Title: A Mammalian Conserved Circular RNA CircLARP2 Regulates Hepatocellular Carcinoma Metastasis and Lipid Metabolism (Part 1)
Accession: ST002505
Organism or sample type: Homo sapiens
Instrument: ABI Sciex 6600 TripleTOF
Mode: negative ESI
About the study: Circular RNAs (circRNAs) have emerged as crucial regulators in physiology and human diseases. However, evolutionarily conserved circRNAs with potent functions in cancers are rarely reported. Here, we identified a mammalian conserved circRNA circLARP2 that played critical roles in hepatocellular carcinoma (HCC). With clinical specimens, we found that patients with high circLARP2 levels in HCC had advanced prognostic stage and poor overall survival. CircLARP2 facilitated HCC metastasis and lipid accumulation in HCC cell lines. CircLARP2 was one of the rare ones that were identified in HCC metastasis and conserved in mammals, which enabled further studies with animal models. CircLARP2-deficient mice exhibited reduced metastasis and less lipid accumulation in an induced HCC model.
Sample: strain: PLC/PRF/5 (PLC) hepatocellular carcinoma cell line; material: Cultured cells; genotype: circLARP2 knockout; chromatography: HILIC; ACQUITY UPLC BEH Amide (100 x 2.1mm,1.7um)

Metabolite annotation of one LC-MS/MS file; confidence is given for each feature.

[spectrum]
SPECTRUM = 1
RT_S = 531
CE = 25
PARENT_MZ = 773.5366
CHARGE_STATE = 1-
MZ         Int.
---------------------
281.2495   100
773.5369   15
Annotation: C42H78O10P-; most likely C42H79O10P as [M-H]-. No structure assigned. Class: Glycerophospholipids.
Assigned peaks: 281.2495 = C18H33O2- | 773.5369 = C42H78O10P- (precursor)

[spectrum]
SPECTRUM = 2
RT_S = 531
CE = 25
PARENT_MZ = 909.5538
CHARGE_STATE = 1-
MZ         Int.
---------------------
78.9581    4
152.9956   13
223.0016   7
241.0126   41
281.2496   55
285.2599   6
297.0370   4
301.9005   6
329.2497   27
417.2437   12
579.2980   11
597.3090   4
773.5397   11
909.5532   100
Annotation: [M-H]- of PI 18:1_22:5, C49H83O13P (rule-based lipid annotation).
Assigned peaks: 152.9956 = C3H6O5P- | 223.0016 = C6H8O7P- | 241.0126 = C6H10O8P- | 281.2496 = C18H33O2- | 285.2599 = C21H33- | 329.2497 = C22H33O2- | 417.2437 = C28H33O3- | 909.5532 = C49H82O13P- (precursor)

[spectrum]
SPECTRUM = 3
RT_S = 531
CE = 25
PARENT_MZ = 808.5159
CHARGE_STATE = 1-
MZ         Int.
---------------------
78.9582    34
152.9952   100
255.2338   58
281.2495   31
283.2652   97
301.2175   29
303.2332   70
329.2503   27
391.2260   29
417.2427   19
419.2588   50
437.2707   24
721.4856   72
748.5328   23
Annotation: phosphatidylserine; PS 38:5; C44H76NO10P; [M-H]-.
Assigned peaks: 255.2338 = C16H31O2- | 281.2495 = C18H33O2- | 283.2652 = C18H35O2- | 301.2175 = C20H29O2- | 303.2332 = C20H31O2- | 329.2503 = C22H33O2- | 391.2260 = C19H36O6P- | 417.2427 = C21H38O6P- | 419.2588 = C21H40O6P- | 437.2707 = C28H37O4-

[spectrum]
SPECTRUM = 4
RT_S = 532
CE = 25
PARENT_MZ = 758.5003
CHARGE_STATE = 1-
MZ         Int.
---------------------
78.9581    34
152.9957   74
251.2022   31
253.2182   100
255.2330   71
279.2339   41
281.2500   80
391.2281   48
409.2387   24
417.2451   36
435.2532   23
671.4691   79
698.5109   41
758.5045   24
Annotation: Lipid: PS 34:2 (C40H74NO10P, [M-H]-).
Assigned peaks: 152.9957 = C3H6O5P- | 251.2022 = C16H27O2- | 253.2182 = C16H29O2- | 255.2330 = C16H31O2- | 279.2339 = C18H31O2- | 281.2500 = C18H33O2- | 391.2281 = C26H31O3- | 409.2387 = C26H33O4- | 435.2532 = C21H40O7P- | 671.4691 = C37H68O8P- loss of C3H5NO2 | 758.5045 = C40H73NO10P- (precursor)

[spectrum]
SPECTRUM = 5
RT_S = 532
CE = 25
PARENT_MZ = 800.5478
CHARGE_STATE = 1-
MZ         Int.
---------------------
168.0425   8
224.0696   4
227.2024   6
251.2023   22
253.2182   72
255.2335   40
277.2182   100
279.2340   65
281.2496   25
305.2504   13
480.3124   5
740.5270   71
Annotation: Fragments are those of a phosphatidylcholine. Mass fits PC 34:3, C42H78NO8P, as [M+HCOO]-.
Assigned peaks: 224.0696 = C7H15NO5P- | 227.2024 = C14H27O2- | 251.2023 = C16H27O2- | 253.2182 = C16H29O2- | 255.2335 = C16H31O2- | 277.2182 = C18H29O2- | 279.2340 = C18H31O2- | 281.2496 = C18H33O2- | 305.2504 = C20H33O2- | 480.3124 = C23H47NO7P- | 740.5270 = C41H75NO8P- loss of C2H4O2

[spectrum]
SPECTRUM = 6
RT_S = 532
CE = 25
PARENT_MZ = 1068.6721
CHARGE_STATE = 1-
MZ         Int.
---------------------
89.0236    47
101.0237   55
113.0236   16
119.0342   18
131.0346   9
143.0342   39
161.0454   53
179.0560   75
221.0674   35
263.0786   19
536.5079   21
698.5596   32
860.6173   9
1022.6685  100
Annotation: The ion is C53H98NO20-. Class: Sphingolipids.
Assigned peaks: 131.0346 = C5H7O4- | 161.0454 = C6H9O5- | 179.0560 = C6H11O6- | 221.0674 = C8H13O7- | 263.0786 = C10H15O8- | 698.5596 = C40H76NO8- | 1022.6685 = C52H96NO18- loss of CH2O2

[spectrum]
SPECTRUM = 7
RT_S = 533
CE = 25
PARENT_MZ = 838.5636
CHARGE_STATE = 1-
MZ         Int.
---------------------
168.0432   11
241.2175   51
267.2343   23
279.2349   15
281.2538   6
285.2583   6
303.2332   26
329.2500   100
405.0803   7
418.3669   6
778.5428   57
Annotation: Lipid: PC 37:5 (C45H80NO8P, [M+HCOO]-).
Assigned peaks: 168.0432 = C4H11NO4P- | 241.2175 = C15H29O2- | 267.2343 = C17H31O2- | 303.2332 = C20H31O2- | 329.2500 = C22H33O2- | 778.5428 = C44H77NO8P- loss of C2H4O2

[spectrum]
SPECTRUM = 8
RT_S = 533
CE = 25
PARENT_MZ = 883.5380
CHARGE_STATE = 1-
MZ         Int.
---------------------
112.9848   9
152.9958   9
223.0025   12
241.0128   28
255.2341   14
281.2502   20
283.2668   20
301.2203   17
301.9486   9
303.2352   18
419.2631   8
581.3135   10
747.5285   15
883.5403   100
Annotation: Lipid: PI 18:1_20:4 (C47H81O13P, [M-H]-).
Assigned peaks: 152.9958 = C3H6O5P- | 223.0025 = C6H8O7P- | 241.0128 = C6H10O8P- | 255.2341 = C16H31O2- | 281.2502 = C18H33O2- | 883.5403 = C47H80O13P- (precursor)

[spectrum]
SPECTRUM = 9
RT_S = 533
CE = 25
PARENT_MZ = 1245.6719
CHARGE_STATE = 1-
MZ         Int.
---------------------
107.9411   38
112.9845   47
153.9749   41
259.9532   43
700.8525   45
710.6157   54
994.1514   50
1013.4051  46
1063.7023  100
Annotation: No confident match or formula.

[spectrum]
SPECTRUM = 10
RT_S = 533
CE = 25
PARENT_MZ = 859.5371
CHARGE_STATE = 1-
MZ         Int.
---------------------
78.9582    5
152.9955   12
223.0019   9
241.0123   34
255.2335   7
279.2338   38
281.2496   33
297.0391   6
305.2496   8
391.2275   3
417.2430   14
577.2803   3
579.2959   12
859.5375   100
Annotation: [M-H]- of PI 18:1_18:2, C45H81O13P (rule-based lipid annotation).
Assigned peaks: 152.9955 = C3H6O5P- | 223.0019 = C6H8O7P- | 241.0123 = C6H10O8P- | 255.2335 = C16H31O2- | 279.2338 = C18H31O2- | 281.2496 = C18H33O2- | 297.0391 = C9H14O9P- | 305.2496 = C20H33O2- | 391.2275 = C19H36O6P- | 417.2430 = C21H38O6P- | 577.2803 = C27H46O11P- | 579.2959 = C27H48O11P- | 859.5375 = C45H80O13P- (precursor)

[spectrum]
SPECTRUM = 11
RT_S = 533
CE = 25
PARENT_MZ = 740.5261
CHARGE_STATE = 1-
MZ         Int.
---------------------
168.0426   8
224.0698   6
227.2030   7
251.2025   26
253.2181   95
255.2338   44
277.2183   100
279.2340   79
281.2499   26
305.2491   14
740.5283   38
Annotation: C41H75NO8P-; most likely C41H76NO8P as [M-H]-. No structure assigned. Class: Glycerophospholipids.
Assigned peaks: 224.0698 = C7H15NO5P- | 227.2030 = C14H27O2- | 251.2025 = C16H27O2- | 253.2181 = C16H29O2- | 255.2338 = C16H31O2- | 277.2183 = C18H29O2- | 279.2340 = C18H31O2- | 281.2499 = C18H33O2- | 305.2491 = C20H33O2- | 740.5283 = C41H75NO8P- (precursor)
Chance of each structure for C41H76NO8P [M-H]-: CCCCCC=CCC=CCCCCCCCC(=O)OCC(COP(=O)(O)OCCN(C)C)OC(=O)CCCCCCCC=CCCCCCC 13% | CCCCCC=CCC=CCCCCCCCC(=O)OC(COC(=O)CCCCCCCC=CCCCCCC)COP(=O)(O)OCCN(C)C 5% | none of these 82%

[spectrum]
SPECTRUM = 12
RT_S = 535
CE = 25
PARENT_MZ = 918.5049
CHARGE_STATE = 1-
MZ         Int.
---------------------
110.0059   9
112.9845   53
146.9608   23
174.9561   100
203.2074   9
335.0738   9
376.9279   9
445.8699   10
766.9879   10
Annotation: Not annotated.

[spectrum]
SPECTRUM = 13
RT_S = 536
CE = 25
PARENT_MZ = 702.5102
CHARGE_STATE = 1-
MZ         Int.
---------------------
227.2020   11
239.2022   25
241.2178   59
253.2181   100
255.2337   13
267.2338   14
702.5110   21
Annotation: The ion is C38H73NO8P-. Class: Glycerophospholipids.
Assigned peaks: 227.2020 = C14H27O2- | 239.2022 = C15H27O2- | 241.2178 = C15H29O2- | 253.2181 = C16H29O2- | 255.2337 = C16H31O2- | 267.2338 = C17H31O2- | 702.5110 = C38H73NO8P- (precursor)

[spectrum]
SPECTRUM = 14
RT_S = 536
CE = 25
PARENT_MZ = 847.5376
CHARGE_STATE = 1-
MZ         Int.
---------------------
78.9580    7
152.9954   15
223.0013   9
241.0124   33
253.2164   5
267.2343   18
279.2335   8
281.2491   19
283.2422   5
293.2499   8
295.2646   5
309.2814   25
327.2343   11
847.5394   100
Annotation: phosphatidylinositol; PI 17:1_18:1; C44H81O13P; [M-H]-.
Assigned peaks: 152.9954 = C3H6O5P- | 223.0013 = C6H8O7P- | 241.0124 = C6H10O8P- | 267.2343 = C17H31O2- | 279.2335 = C18H31O2- | 281.2491 = C18H33O2- | 293.2499 = C19H33O2- | 295.2646 = C19H35O2- | 309.2814 = C20H37O2- | 327.2343 = C22H31O2- | 847.5394 = C44H80O13P- (precursor)

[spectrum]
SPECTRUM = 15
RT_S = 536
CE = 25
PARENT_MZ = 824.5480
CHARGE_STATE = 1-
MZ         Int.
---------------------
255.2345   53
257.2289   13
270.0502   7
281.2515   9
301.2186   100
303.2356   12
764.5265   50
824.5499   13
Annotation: Level 3: PC 16:0_20:5 | C44H78NO8P | [M+HCOO]-. Chain lengths come from the fragments; sn-positions and double-bond positions are open.
Assigned peaks: 255.2345 = C16H31O2- | 257.2289 = C19H29- | 301.2186 = C20H29O2- | 764.5265 = C43H75NO8P- loss of C2H4O2 | 824.5499 = C45H79NO10P- (precursor)

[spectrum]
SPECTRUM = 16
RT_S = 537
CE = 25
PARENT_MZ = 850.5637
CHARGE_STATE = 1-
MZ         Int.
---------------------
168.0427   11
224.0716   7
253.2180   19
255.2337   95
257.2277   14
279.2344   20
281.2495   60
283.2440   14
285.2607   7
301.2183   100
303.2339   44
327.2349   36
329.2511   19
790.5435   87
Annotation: PC 38:6, C46H80NO8P, [M+HCOO]-; phosphatidylcholine by its class-specific fragments.
Assigned peaks: 168.0427 = C4H11NO4P- | 224.0716 = C14H10NO2- | 253.2180 = C16H29O2- | 255.2337 = C16H31O2- | 257.2277 = C19H29- | 279.2344 = C18H31O2- | 281.2495 = C18H33O2- | 283.2440 = C21H31- | 301.2183 = C20H29O2- | 303.2339 = C20H31O2- | 327.2349 = C22H31O2- | 790.5435 = C45H77NO8P- loss of C2H4O2

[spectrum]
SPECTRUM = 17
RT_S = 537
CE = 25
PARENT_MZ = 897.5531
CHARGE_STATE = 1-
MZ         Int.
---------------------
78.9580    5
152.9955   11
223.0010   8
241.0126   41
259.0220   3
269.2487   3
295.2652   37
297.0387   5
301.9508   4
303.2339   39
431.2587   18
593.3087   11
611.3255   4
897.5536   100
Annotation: Fragments are those of a phosphatidylinositol. Mass fits PI 19:1_20:4, C48H83O13P, as [M-H]-.
Assigned peaks: 152.9955 = C3H6O5P- | 241.0126 = C6H10O8P- | 269.2487 = C17H33O2- | 295.2652 = C19H35O2- | 297.0387 = C9H14O9P- | 303.2339 = C20H31O2- | 431.2587 = C22H40O6P- | 897.5536 = C48H82O13P- (precursor)

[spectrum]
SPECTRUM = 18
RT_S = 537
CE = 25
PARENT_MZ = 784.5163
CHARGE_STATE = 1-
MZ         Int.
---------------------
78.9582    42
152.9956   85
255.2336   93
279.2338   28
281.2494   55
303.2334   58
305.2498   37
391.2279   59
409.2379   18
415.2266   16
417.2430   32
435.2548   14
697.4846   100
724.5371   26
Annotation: [M-H]- of PS 36:3, C42H76NO10P (rule-based lipid annotation).
Assigned peaks: 152.9956 = C3H6O5P- | 255.2336 = C16H31O2- | 279.2338 = C18H31O2- | 281.2494 = C18H33O2- | 303.2334 = C20H31O2- | 305.2498 = C20H33O2- | 391.2279 = C26H31O3- | 409.2379 = C19H38O7P- | 415.2266 = C21H36O6P- | 417.2430 = C21H38O6P- | 435.2548 = C24H38NO4P-• | 697.4846 = C39H70O8P- loss of C3H5NO2

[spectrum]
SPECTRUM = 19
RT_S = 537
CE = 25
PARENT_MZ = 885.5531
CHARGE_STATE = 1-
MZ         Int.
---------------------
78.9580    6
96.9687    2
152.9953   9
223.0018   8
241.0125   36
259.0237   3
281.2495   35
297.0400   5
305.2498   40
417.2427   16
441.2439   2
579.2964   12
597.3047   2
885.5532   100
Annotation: PI 18:1_20:3, C47H83O13P, [M-H]-; phosphatidylinositol by its class-specific fragments.
Assigned peaks: 152.9953 = C3H6O5P- | 223.0018 = C6H8O7P- | 241.0125 = C6H10O8P- | 259.0237 = C6H12O9P- | 281.2495 = C18H33O2- | 305.2498 = C20H33O2- | 417.2427 = C21H38O6P- | 441.2439 = C30H33O3- | 579.2964 = C27H48O11P- | 597.3047 = C27H50O12P- | 885.5532 = C47H82O13P- (precursor)

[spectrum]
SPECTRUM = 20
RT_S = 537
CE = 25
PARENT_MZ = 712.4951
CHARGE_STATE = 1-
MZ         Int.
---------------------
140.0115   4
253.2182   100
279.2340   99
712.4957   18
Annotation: Level 3: PE 16:1_18:2 | C39H72NO8P | [M-H]-.
Assigned peaks: 140.0115 = C2H7NO4P- | 253.2182 = C16H29O2- | 279.2340 = C18H31O2- | 712.4957 = C39H71NO8P- (precursor)
